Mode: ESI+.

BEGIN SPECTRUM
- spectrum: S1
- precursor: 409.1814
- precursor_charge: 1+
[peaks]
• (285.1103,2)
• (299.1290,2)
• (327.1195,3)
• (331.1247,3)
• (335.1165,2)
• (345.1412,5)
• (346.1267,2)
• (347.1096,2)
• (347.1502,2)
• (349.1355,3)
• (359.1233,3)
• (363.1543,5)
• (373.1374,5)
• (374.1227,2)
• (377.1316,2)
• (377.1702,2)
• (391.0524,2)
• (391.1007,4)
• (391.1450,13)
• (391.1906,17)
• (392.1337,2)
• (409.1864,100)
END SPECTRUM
Unknown. tR 4.2 min.

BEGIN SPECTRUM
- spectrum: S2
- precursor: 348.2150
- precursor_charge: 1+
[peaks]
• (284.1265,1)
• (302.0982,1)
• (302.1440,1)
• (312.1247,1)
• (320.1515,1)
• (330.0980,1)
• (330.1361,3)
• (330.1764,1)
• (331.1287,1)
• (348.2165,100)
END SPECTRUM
No confident match or formula. tR 4.2 min.

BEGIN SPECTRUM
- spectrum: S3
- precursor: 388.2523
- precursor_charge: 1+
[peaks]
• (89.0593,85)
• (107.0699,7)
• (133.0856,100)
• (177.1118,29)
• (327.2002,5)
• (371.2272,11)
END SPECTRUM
[M+NH4]+ of C16H34O9: Octaethylene glycol, OCCOCCOCCOCCOCCOCCOCCOCCO. Likely class: Organooxygen compounds. tR 4.3 min.
Candidates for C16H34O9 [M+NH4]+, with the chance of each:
  Octaethylene glycol, OCCOCCOCCOCCOCCOCCOCCOCCO, p=90%
  other, p=10%
Assigned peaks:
  m/z 89.0593 C4H9O2+
  m/z 107.0699 C4H11O3+
  m/z 133.0856 C6H13O3+
  m/z 177.1118 C8H17O4+
  m/z 327.2002 C14H31O8+
  m/z 371.2272 C16H35O9+

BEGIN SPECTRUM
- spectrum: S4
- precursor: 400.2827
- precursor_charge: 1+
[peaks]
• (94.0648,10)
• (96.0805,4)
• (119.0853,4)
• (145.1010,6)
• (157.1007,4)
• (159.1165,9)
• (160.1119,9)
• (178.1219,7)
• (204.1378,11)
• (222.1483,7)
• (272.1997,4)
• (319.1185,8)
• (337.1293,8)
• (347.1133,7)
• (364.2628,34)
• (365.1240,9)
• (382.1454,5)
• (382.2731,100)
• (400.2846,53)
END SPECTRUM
Likely formula C25H37NO3 ([M+H]+, ion C25H38NO3+). tR 4.3 min.
Assigned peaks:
  m/z 94.0648 C6H8N+
  m/z 96.0805 C6H10N+
  m/z 119.0853 C9H11+
  m/z 145.1010 C11H13+
  m/z 157.1007 C12H13+
  m/z 159.1165 C12H15+
  m/z 160.1119 C11H14N+
  m/z 178.1219 C11H16NO+
  m/z 204.1378 C13H18NO+
  m/z 222.1483 C13H20NO2+
  m/z 272.1997 C18H26NO+
  m/z 364.2628 C25H34NO+
  m/z 382.2731 C25H36NO2+
  m/z 400.2846 C25H38NO3+ precursor

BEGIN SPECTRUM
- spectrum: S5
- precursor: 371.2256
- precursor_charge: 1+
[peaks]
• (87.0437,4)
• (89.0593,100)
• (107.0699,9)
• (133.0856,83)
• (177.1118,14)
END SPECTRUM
Ion formula C16H35O9+; adduct and structure open. Likely class: Organooxygen compounds. tR 4.4 min.
Assigned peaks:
  m/z 87.0437 C4H7O2+
  m/z 89.0593 C4H9O2+
  m/z 107.0699 C4H11O3+
  m/z 133.0856 C6H13O3+
  m/z 177.1118 C8H17O4+

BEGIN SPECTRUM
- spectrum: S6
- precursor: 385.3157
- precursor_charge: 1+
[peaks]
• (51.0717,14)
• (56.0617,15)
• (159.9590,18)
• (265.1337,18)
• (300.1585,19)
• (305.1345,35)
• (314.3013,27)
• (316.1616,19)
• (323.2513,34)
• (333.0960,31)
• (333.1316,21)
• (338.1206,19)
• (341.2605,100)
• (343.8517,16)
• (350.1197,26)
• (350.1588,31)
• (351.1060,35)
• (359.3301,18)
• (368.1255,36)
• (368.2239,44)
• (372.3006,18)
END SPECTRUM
Unassigned. tR 4.4 min.

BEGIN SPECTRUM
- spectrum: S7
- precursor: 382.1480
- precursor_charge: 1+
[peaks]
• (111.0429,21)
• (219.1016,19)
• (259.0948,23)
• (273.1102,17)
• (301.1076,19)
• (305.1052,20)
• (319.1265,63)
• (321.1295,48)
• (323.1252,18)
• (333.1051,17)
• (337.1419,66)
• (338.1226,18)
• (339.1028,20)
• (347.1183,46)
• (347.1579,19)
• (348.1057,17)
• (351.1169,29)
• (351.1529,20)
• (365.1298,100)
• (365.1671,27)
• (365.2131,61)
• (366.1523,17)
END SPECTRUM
Not annotated. tR 4.2 min.

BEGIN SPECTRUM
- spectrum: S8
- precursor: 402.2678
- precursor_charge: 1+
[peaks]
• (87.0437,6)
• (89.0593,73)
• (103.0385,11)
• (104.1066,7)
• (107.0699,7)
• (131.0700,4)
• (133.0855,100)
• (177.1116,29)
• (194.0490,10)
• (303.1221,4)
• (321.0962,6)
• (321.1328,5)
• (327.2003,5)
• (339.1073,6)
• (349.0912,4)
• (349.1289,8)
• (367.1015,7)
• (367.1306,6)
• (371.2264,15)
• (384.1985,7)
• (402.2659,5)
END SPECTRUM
Likely formula C17H36O9 ([M+NH4]+, ion C17H40NO9+). Likely class: Organooxygen compounds. tR 4.1 min.
Assigned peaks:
  m/z 87.0437 C4H7O2+
  m/z 89.0593 C4H9O2+
  m/z 103.0385 C4H7O3+
  m/z 107.0699 C4H11O3+
  m/z 131.0700 C6H11O3+
  m/z 133.0855 C6H13O3+
  m/z 177.1116 C8H17O4+
  m/z 327.2003 C14H31O8+
  m/z 371.2264 C16H35O9+
  m/z 402.2659 C17H40NO9+ precursor

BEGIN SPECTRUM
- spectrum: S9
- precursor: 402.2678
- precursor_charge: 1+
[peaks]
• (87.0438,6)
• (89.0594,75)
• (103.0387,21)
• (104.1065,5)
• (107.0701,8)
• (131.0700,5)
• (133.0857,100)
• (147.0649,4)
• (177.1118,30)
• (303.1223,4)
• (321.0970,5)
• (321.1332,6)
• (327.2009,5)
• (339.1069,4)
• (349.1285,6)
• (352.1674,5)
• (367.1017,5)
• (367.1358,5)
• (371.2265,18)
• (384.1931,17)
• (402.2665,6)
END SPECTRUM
Likely formula C17H36O9 ([M+NH4]+, ion C17H40NO9+). Likely class: Organooxygen compounds. tR 4.4 min.
Assigned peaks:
  m/z 87.0438 C4H7O2+
  m/z 89.0594 C4H9O2+
  m/z 103.0387 C4H7O3+
  m/z 107.0701 C4H11O3+
  m/z 131.0700 C6H11O3+
  m/z 133.0857 C6H13O3+
  m/z 147.0649 C6H11O4+
  m/z 177.1118 C8H17O4+
  m/z 327.2009 C14H31O8+
  m/z 371.2265 C16H35O9+
  m/z 402.2665 C17H40NO9+ precursor

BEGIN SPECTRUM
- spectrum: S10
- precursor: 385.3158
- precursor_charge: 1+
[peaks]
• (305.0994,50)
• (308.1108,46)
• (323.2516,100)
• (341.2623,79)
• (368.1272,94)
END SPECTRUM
Not annotated. tR 4.3 min.

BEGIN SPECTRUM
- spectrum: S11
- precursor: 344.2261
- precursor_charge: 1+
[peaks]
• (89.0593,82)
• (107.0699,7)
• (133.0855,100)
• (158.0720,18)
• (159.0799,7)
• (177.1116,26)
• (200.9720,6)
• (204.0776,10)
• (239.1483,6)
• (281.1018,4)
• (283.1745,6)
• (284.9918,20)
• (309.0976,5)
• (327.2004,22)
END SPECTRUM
[M+NH4]+ of C14H30O8: heptaethylene glycol, OCCOCCOCCOCCOCCOCCOCCO. Likely class: Organooxygen compounds. tR 4.1 min.
Candidates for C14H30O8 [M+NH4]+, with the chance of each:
  heptaethylene glycol, OCCOCCOCCOCCOCCOCCOCCO, p=91%
  other, p=9%
Assigned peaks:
  m/z 89.0593 C4H9O2+
  m/z 107.0699 C4H11O3+
  m/z 133.0855 C6H13O3+
  m/z 158.0720 C11H10O+•
  m/z 159.0799 C11H11O+
  m/z 177.1116 C8H17O4+
  m/z 239.1483 C10H23O6+
  m/z 283.1745 C12H27O7+
  m/z 327.2004 C14H31O8+

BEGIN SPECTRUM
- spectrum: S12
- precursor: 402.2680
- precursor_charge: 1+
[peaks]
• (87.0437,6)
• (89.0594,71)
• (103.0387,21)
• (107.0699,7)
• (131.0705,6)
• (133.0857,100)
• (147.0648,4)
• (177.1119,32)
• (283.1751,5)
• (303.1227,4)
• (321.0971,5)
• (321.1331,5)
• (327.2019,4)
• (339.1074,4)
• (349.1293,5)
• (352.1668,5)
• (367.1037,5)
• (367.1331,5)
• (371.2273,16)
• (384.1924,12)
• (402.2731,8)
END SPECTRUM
Likely formula C17H36O9 ([M+NH4]+, ion C17H40NO9+). Likely class: Organooxygen compounds. tR 4.5 min.
Assigned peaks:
  m/z 87.0437 C4H7O2+
  m/z 89.0594 C4H9O2+
  m/z 103.0387 C4H7O3+
  m/z 107.0699 C4H11O3+
  m/z 131.0705 C6H11O3+
  m/z 133.0857 C6H13O3+
  m/z 147.0648 C6H11O4+
  m/z 177.1119 C8H17O4+
  m/z 283.1751 C12H27O7+
  m/z 371.2273 C16H35O9+
  m/z 402.2731 C17H40NO9+ precursor

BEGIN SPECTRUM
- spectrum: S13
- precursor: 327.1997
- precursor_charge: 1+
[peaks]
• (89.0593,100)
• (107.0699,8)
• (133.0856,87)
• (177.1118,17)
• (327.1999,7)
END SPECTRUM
Ion formula C14H31O8+; adduct and structure open. tR 4.1 min.
Assigned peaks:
  m/z 89.0593 C4H9O2+
  m/z 107.0699 C4H11O3+
  m/z 133.0856 C6H13O3+
  m/z 177.1118 C8H17O4+
  m/z 327.1999 C14H31O8+ precursor

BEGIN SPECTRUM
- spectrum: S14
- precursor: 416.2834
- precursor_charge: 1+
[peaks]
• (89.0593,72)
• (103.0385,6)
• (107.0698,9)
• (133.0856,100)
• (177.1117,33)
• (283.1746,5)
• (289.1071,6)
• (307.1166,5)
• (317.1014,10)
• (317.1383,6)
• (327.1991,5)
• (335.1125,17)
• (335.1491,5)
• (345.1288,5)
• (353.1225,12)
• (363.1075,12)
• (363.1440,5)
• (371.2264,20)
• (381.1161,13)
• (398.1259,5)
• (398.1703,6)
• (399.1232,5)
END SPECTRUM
Likely formula C18H38O9 ([M+NH4]+, ion C18H42NO9+). Likely class: Organooxygen compounds. tR 4.0 min.
Assigned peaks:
  m/z 89.0593 C4H9O2+
  m/z 103.0385 C4H7O3+
  m/z 107.0698 C4H11O3+
  m/z 133.0856 C6H13O3+
  m/z 177.1117 C8H17O4+
  m/z 283.1746 C12H27O7+
  m/z 371.2264 C16H35O9+

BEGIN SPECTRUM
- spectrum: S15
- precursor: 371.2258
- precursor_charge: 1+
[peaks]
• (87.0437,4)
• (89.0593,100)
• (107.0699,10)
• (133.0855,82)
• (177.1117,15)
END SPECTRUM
Ion formula C16H35O9+; adduct and structure open. Likely class: Organooxygen compounds. tR 4.4 min.
Assigned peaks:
  m/z 87.0437 C4H7O2+
  m/z 89.0593 C4H9O2+
  m/z 107.0699 C4H11O3+
  m/z 133.0855 C6H13O3+
  m/z 177.1117 C8H17O4+

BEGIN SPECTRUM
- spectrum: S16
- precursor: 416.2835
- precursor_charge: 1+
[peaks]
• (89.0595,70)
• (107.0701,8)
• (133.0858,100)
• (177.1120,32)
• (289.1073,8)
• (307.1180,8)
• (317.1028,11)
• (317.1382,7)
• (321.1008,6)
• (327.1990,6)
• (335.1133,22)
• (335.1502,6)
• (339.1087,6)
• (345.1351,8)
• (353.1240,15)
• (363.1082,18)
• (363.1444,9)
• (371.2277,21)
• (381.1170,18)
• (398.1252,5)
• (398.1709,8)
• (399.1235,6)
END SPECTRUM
Likely formula C18H38O9 ([M+NH4]+, ion C18H42NO9+). Likely class: Organooxygen compounds. tR 3.9 min.
Assigned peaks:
  m/z 89.0595 C4H9O2+
  m/z 107.0701 C4H11O3+
  m/z 133.0858 C6H13O3+
  m/z 177.1120 C8H17O4+

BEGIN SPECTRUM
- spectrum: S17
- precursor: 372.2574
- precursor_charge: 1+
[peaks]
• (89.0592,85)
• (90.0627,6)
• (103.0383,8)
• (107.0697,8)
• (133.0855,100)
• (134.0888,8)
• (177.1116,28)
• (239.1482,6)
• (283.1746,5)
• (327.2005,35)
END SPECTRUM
Likely formula C16H34O8 ([M+NH4]+, ion C16H38NO8+). Likely class: Organooxygen compounds. tR 4.0 min.
Candidates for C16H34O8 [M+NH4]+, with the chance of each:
  CCOCCOCCOCCOCCOCCOCCOCCO, p=20%
  other, p=80%
Assigned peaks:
  m/z 89.0592 C4H9O2+
  m/z 103.0383 C4H7O3+
  m/z 107.0697 C4H11O3+
  m/z 133.0855 C6H13O3+
  m/z 177.1116 C8H17O4+
  m/z 239.1482 C10H23O6+
  m/z 283.1746 C12H27O7+
  m/z 327.2005 C14H31O8+

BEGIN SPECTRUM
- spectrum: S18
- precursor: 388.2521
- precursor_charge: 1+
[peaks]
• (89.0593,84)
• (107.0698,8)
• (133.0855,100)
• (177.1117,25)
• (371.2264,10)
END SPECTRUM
[M+NH4]+ of C16H34O9: Octaethylene glycol, OCCOCCOCCOCCOCCOCCOCCOCCO. Likely class: Organooxygen compounds. tR 4.1 min.
Candidates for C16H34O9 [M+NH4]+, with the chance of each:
  Octaethylene glycol, OCCOCCOCCOCCOCCOCCOCCOCCO, p=90%
  other, p=10%
Assigned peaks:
  m/z 89.0593 C4H9O2+
  m/z 107.0698 C4H11O3+
  m/z 133.0855 C6H13O3+
  m/z 177.1117 C8H17O4+
  m/z 371.2264 C16H35O9+

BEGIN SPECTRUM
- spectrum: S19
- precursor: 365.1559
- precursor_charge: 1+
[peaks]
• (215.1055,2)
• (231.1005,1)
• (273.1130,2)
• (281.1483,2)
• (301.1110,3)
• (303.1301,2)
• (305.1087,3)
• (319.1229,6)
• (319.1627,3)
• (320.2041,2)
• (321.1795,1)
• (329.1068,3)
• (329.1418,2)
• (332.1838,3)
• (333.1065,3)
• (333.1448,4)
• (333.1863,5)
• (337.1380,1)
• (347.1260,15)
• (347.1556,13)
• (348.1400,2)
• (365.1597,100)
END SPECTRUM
No confident match or formula. tR 4.0 min.

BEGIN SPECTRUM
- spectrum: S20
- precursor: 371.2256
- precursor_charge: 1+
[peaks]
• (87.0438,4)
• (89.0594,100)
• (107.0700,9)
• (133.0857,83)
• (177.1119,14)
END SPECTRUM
[M+H]+ of C16H34O9: Octaethylene glycol, OCCOCCOCCOCCOCCOCCOCCOCCO. Likely class: Organooxygen compounds. tR 4.2 min.
Candidates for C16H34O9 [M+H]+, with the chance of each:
  Octaethylene glycol, OCCOCCOCCOCCOCCOCCOCCOCCO, p=92%
  other, p=8%
Assigned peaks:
  m/z 87.0438 C4H7O2+
  m/z 89.0594 C4H9O2+
  m/z 107.0700 C4H11O3+
  m/z 133.0857 C6H13O3+
  m/z 177.1119 C8H17O4+

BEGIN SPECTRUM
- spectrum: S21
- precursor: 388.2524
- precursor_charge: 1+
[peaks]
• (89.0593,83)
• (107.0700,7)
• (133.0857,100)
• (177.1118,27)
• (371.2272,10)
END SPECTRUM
[M+NH4]+ of C16H34O9: Octaethylene glycol, OCCOCCOCCOCCOCCOCCOCCOCCO. Likely class: Organooxygen compounds. tR 3.9 min.
Candidates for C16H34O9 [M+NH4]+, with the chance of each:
  Octaethylene glycol, OCCOCCOCCOCCOCCOCCOCCOCCO, p=90%
  other, p=10%
Assigned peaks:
  m/z 89.0593 C4H9O2+
  m/z 107.0700 C4H11O3+
  m/z 133.0857 C6H13O3+
  m/z 177.1118 C8H17O4+
  m/z 371.2272 C16H35O9+

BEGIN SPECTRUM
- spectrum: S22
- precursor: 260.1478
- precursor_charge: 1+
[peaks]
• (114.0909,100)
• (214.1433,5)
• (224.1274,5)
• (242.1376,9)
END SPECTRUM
Likely formula C12H21NO5 ([M+H]+, ion C12H22NO5+). tR 4.3 min.
Candidates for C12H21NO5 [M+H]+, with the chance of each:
  6-(5-carboxypentylamino)-6-oxohexanoic acid, O=C(O)CCCCCNC(=O)CCCCC(=O)O, p=46%
  6-(6-aminohexanoyloxy)-6-oxohexanoic acid, NCCCCCC(=O)OC(=O)CCCCC(=O)O, p=7%
  other, p=47%
Assigned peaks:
  m/z 114.0909 C6H12NO+
  m/z 214.1433 C11H20NO3+
  m/z 224.1274 C12H18NO3+
  m/z 242.1376 C12H20NO4+

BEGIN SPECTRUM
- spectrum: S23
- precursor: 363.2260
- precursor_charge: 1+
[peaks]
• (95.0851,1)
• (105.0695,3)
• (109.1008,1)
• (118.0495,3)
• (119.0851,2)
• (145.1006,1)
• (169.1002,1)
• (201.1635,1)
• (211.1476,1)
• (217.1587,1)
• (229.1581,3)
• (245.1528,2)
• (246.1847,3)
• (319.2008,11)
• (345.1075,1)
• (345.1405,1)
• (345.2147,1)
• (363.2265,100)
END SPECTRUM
Tentative composition C20H31N2O4+. tR 4.3 min.
Assigned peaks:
  m/z 95.0851 C7H11+
  m/z 105.0695 C8H9+
  m/z 109.1008 C8H13+
  m/z 118.0495 C4H8NO3+
  m/z 119.0851 C9H11+
  m/z 145.1006 C11H13+
  m/z 169.1002 C13H13+
  m/z 201.1635 C15H21+
  m/z 211.1476 C16H19+
  m/z 217.1587 C15H21O+
  m/z 229.1581 C16H21O+
  m/z 245.1528 C16H21O2+
  m/z 246.1847 C16H24NO+
  m/z 319.2008 C18H27N2O3+
  m/z 363.2265 C20H31N2O4+ precursor

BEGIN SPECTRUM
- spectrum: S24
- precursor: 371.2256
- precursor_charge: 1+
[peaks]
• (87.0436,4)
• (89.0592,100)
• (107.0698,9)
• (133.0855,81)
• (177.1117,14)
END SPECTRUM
Ion formula C16H35O9+; adduct and structure open. Likely class: Organooxygen compounds. tR 4.0 min.
Assigned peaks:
  m/z 87.0436 C4H7O2+
  m/z 89.0592 C4H9O2+
  m/z 107.0698 C4H11O3+
  m/z 133.0855 C6H13O3+
  m/z 177.1117 C8H17O4+

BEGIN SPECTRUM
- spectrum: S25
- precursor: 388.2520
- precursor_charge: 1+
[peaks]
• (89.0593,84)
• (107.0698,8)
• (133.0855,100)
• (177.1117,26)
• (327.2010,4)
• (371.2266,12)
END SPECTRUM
[M+NH4]+ of C16H34O9: Octaethylene glycol, OCCOCCOCCOCCOCCOCCOCCOCCO. Likely class: Organooxygen compounds. tR 4.1 min.
Candidates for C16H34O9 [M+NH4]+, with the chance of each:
  Octaethylene glycol, OCCOCCOCCOCCOCCOCCOCCOCCO, p=90%
  other, p=10%
Assigned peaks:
  m/z 89.0593 C4H9O2+
  m/z 107.0698 C4H11O3+
  m/z 133.0855 C6H13O3+
  m/z 177.1117 C8H17O4+
  m/z 327.2010 C14H31O8+
  m/z 371.2266 C16H35O9+

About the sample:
Source given for the study: environmental samples
Acquired on: LTQ Orbitrap Elite
Material: bulk seawater dissolved organic matter
Extract: solid phase extraction, PPL 200 mg
Title: IIN - SeaScape2019 Bloom1+2 Bulk Water Community Metabolome (DOM)
Accession: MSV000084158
